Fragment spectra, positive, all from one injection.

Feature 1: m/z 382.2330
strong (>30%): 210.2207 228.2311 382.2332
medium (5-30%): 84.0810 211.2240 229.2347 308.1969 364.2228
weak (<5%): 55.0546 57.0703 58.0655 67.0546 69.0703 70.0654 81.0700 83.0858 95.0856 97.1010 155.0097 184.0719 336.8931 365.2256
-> Level 3: related to LPE O-16:1, with -C4H8 (-56.0626 Da). Ion C17H37NO6P+, neutral C17H36NO6P. Suggests C4H8 fewer (shorter chain). The formula is firmer than the structure. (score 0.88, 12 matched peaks). It comes off at 666 s. Energy setting: 30.
Peak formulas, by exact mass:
- 55.0546 C4H7+
- 69.0703 C5H9+
- 81.0700 C6H9+
- 83.0858 C6H11+
- 84.0810 C5H10N+
- 95.0856 C7H11+
- 97.1010 C7H13+
- 155.0097 C3H8O5P+
- 210.2207 C14H28N+ loss of C3H9O6P
- 228.2311 C14H30NO+ loss of C3H7O5P
- 308.1969 C14H31NO4P+ loss of C3H6O2
- 364.2228 C17H35NO5P+ loss of H2O
- 382.2332 C17H37NO6P+ precursor

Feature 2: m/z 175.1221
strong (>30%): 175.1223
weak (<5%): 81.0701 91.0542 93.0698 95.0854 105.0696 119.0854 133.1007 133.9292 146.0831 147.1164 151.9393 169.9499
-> Composition C11H15N2+; not identified further. (p = 0.95). It comes off at 667 s. Energy setting: 30.
Peak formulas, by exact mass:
- 81.0701 C6H9+ loss of C5H6N2
- 91.0542 C7H7+ loss of C4H8N2
- 93.0698 C7H9+ loss of C4H6N2
- 95.0854 C7H11+ loss of C4H4N2
- 105.0696 C8H9+ loss of C3H6N2
- 119.0854 C9H11+ loss of C2H4N2
- 133.1007 C10H13+ loss of CH2N2
- 146.0831 C9H10N2+•
- 175.1223 C11H15N2+ precursor

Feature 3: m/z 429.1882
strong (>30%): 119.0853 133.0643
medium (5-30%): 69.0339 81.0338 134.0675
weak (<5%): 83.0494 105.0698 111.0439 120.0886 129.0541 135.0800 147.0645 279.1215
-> Best ion formula, uncertain: C24H29O7+. (p = 0.88). It comes off at 668 s. Energy setting: 30.
Peak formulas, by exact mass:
- 69.0339 C4H5O+
- 81.0338 C5H5O+
- 119.0853 C9H11+
- 133.0643 C9H9O+

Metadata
Sample origin: Homo sapiens
Treatment: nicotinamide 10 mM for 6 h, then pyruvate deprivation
Material: colorectal cancer cells
Method: positive mode, HSS T3 reversed phase
Strain: RKO
Time: 72 h pyruvate deprivation
Sample: sample source: cell
Data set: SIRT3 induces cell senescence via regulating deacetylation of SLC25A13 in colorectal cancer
